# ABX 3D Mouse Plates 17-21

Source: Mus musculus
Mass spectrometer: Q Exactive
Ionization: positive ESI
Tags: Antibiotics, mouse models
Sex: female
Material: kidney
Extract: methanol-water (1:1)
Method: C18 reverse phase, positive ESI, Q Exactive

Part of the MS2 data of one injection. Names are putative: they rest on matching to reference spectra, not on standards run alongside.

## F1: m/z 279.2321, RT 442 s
'67.055','55.66' [C5H7+]
'69.070','7.40' [C5H9+]
'79.054','7.95' [C6H7+]
'81.070','100.00' [C6H9+]
'83.086','7.33' [C6H11+]
'93.070','16.16' [C7H9+]
'95.086','84.33' [C7H11+]
'107.086','16.06' [C8H11+]
'109.101','58.45' [C8H13+]
'121.101','17.69' [C9H13+]
'123.117','56.05' [C9H15+]
'133.101','7.23' [C10H13+]
'135.117','14.67' [C10H15+]
'137.133','18.14' [C10H17+]
'147.117','7.29' [C11H15+]
'149.133','12.81' [C11H17+]
'151.149','7.31' [C11H19+]
'159.117','6.75'
'163.149','8.46' [C12H19+]
'229.196','6.64'
'247.206','11.13'
'279.232','62.40' [C18H31O2+ (precursor)]
Interpretation: FA 18:3, C18H30O2, [M+H]+ (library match). Belongs to fatty acid.

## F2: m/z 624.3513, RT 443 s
'57.070','15.81' [C4H9+]
'67.055','4.59' [C5H7+]
'69.070','4.98' [C5H9+]
'71.050','56.79' [C4H7O+]
'71.086','18.01' [C5H11+]
'81.070','7.99' [C6H9+]
'83.086','8.91' [C6H11+]
'85.101','12.63' [C6H13+]
'88.040','4.53' [C3H6NO2+]
'95.086','12.32' [C7H11+]
'97.101','6.66' [C7H13+]
'99.044','36.35' [C5H7O2+]
'109.101','7.90' [C8H13+]
'123.117','4.47' [C9H15+]
'155.011','5.71' [C3H8O5P+]
'173.081','12.25' [C8H13O4+]
'184.074','7.64' [C5H15NO4P+]
'186.077','4.38' [C8H12NO4+]
'341.306','5.82' [C21H41O3+]
'395.318','8.25' [C24H43O4+]
'439.342','100.00' [C26H47O5+]
'440.345','12.62'
Interpretation: Composition C29H55NO11P+; not identified further. Likely class: Glycerophospholipids. Confidence 0.98.

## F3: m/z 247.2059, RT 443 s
'67.055','13.09' [C5H7+]
'79.055','8.44' [C6H7+]
'81.034','4.74' [C5H5O+]
'81.070','10.89' [C6H9+]
'93.070','13.51' [C7H9+]
'95.086','17.22' [C7H11+]
'107.085','12.90' [C8H11+]
'109.102','11.85' [C8H13+]
'119.086','5.45' [C9H11+]
'121.102','12.18' [C9H13+]
'123.080','10.16' [C8H11O+]
'124.087','14.77'
'131.086','5.43' [C10H11+]
'133.101','6.84' [C10H13+]
'135.117','8.26' [C10H15+]
'145.102','7.70' [C11H13+]
'149.096','5.03' [C10H13O+]
'149.133','5.47' [C11H17+]
'163.149','5.13' [C12H19+]
'173.133','5.62' [C13H17+]
'229.195','14.65' [C17H25+]
'247.206','100.00' [C17H27O+ (precursor)]
Interpretation: Composition C17H27O+; not identified further. Confidence 1.00.

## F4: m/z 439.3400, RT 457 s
'55.055','4.56' [C4H7+]
'57.070','33.11' [C4H9+]
'65.935','4.01'
'67.055','7.04' [C5H7+]
'69.070','5.78' [C5H9+]
'71.050','100.00' [C4H7O+]
'71.086','46.85' [C5H11+]
'81.070','22.72' [C6H9+]
'83.086','6.84' [C6H11+]
'85.101','29.32' [C6H13+]
'90.001','4.40'
'95.086','32.52' [C7H11+]
'97.101','8.91' [C7H13+]
'99.044','61.23' [C5H7O2+]
'109.101','20.31' [C8H13+]
'113.000','5.92'
'178.969','5.56'
'184.074','28.59' [C9H12O4+•]
'403.200','5.35'
'439.343','52.54' [C26H47O5+ (precursor)]
Interpretation: Composition C26H47O5+; not identified further. Confidence 0.97.

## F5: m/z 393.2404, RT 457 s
'57.070','23.23' [C4H9+]
'69.070','4.68' [C5H9+]
'71.086','26.27' [C5H11+]
'81.070','4.74' [C6H9+]
'83.086','11.67' [C6H11+]
'84.960','5.37'
'85.102','13.95' [C6H13+]
'95.085','18.77' [C7H11+]
'97.101','2.90'
'98.985','20.78' [H4O4P+]
'109.101','6.84' [C8H13+]
'118.909','2.28'
'155.011','100.00' [C3H8O5P+]
'184.073','3.40'
'209.999','2.26'
'239.238','4.78' [C16H31O+]
'335.194','2.61'
Interpretation: Composition C19H38O6P+; not identified further. Likely class: Glycerophospholipids. Confidence 1.00.
Candidates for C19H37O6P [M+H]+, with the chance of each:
CPA(16:0/0:0), CCCCCCCCCCCCCCCC(=O)OCC1COP(=O)(O)O1, p=0.30
other, p=0.70

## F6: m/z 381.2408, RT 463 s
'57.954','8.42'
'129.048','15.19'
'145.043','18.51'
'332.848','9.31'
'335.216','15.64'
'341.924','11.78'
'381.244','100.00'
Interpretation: Unassigned.

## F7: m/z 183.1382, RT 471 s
'55.055','12.85' [C4H7+]
'57.070','16.97' [C4H9+]
'67.055','9.20' [C5H7+]
'68.997','11.82' [C3HO2+]
'69.070','9.45' [C5H9+]
'71.013','66.16' [C3H3O2+]
'71.050','4.16' [C4H7O+]
'71.086','3.34' [C5H11+]
'79.054','3.39' [C6H7+]
'81.034','5.28' [C5H5O+]
'81.070','16.16' [C6H9+]
'83.049','3.28' [C5H7O+]
'93.070','3.49' [C7H9+]
'95.086','12.92' [C7H11+]
'97.101','4.46' [C7H13+]
'99.044','14.83' [C5H7O2+]
'113.060','26.88' [C6H9O2+]
'118.967','27.59'
'127.075','10.94' [C7H11O2+]
'141.983','7.14'
'150.957','4.56'
'183.138','100.00' [C11H19O2+ (precursor)]
Interpretation: Likely formula C11H18O2 ([M+H]+, ion C11H19O2+). Confidence 0.95.
Candidates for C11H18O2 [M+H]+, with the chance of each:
2-hexyl-2,3-dihydropyran-4-one, CCCCCCC1CC(=O)C=CO1, p=0.18
4-hexyl-3-hydroxycyclopent-2-en-1-one, CCCCCCC1CC(=O)C=C1O, p=0.04
3-methyl-2-pentyl-2,3-dihydropyran-4-one, CCCCCC1OC=CC(=O)C1C, p=0.04
2-methyl-2-pentyl-3H-pyran-4-one, CCCCCC1(C)CC(=O)C=CO1, p=0.04
other, p=0.70

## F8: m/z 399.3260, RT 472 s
'57.070','4.47' [C4H9+]
'69.070','4.34' [C5H9+]
'71.086','5.87' [C5H11+]
'81.070','6.32' [C6H9+]
'93.070','3.14' [C7H9+]
'95.086','6.13' [C7H11+]
'105.070','3.07' [C8H9+]
'107.086','4.86' [C8H11+]
'109.101','4.23' [C8H13+]
'121.102','3.20' [C9H13+]
'133.101','3.10' [C10H13+]
'145.101','6.43' [C11H13+]
'147.117','4.43' [C11H15+]
'157.101','10.17' [C12H13+]
'159.117','17.77' [C12H15+]
'173.133','5.34' [C13H17+]
'184.073','4.73'
'185.132','6.22' [C14H17+]
'221.190','3.28' [C15H25O+]
'363.307','3.00'
'381.316','8.42' [C27H41O+]
'399.326','100.00' [C27H43O2+ (precursor)]
Interpretation: Composition C27H43O2+; not identified further. Likely class: Steroids and steroid derivatives. Confidence 1.00.

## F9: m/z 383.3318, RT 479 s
'69.070','7.28' [C5H9+]
'71.086','16.31' [C5H11+]
'81.070','21.91' [C6H9+]
'95.086','21.11' [C7H11+]
'105.071','7.84' [C8H9+]
'107.086','17.00' [C8H11+]
'109.102','24.88' [C8H13+]
'121.102','10.29' [C9H13+]
'131.086','7.32' [C10H11+]
'133.102','16.92' [C10H13+]
'145.102','9.19' [C11H13+]
'147.117','31.71' [C11H15+]
'157.101','37.43' [C12H13+]
'159.117','41.87' [C12H15+]
'163.112','10.22' [C11H15O+]
'173.133','7.75' [C13H17+]
'175.112','18.71' [C12H15O+]
'205.195','7.97' [C15H25+]
'219.212','15.62'
'365.321','44.65' [C27H41+]
'366.324','8.25'
'383.330','100.00' [C27H43O+ (precursor)]
Interpretation: Composition C27H43O+; not identified further. Likely class: Steroids and steroid derivatives. Confidence 1.00.

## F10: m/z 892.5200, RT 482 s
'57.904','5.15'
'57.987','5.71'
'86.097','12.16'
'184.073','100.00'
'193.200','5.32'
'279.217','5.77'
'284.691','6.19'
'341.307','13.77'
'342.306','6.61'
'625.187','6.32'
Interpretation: No annotation.

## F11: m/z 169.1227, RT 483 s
'55.055','9.15' [C4H7+]
'57.070','13.33' [C4H9+]
'67.055','12.13' [C5H7+]
'68.998','15.03' [C3HO2+]
'69.070','5.97' [C5H9+]
'71.013','61.13' [C3H3O2+]
'71.050','5.31' [C4H7O+]
'81.034','5.46' [C5H5O+]
'81.070','15.69' [C6H9+]
'83.049','3.60' [C5H7O+]
'83.086','6.09' [C6H11+]
'88.969','3.99'
'95.049','3.60' [C6H7O+]
'99.044','15.50' [C5H7O2+]
'109.101','3.30' [C8H13+]
'113.060','31.23' [C6H9O2+]
'117.960','4.28'
'119.957','9.38'
'127.076','8.89' [C7H11O2+]
'128.951','32.67'
'146.961','23.35'
'169.122','100.00' [C10H17O2+ (precursor)]
Interpretation: Likely formula C10H16O2 ([M+H]+, ion C10H17O2+). Confidence 0.94.

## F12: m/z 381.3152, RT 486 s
'57.071','13.11' [C4H9+]
'69.070','10.30' [C5H9+]
'71.086','10.28' [C5H11+]
'72.081','9.03'
'83.086','14.92' [C6H11+]
'97.101','14.87' [C7H13+]
'184.073','8.77'
'195.116','16.02' [C15H15+]
'197.132','33.05' [C15H17+]
'209.133','48.36' [C16H17+]
'213.127','11.11' [C15H17O+]
'215.144','34.24' [C15H19O+]
'223.149','27.20' [C17H19+]
'225.164','8.32' [C17H21+]
'227.143','100.00' [C16H19O+]
'229.159','9.13' [C16H21O+]
'237.163','18.98' [C18H21+]
'241.159','37.22' [C17H21O+]
'251.180','12.90' [C19H23+]
'255.174','12.30' [C18H23O+]
'363.304','75.51' [C27H39+]
'364.312','12.23' [C27H40+•]
Interpretation: Composition C27H41O+; not identified further. Confidence 0.99.
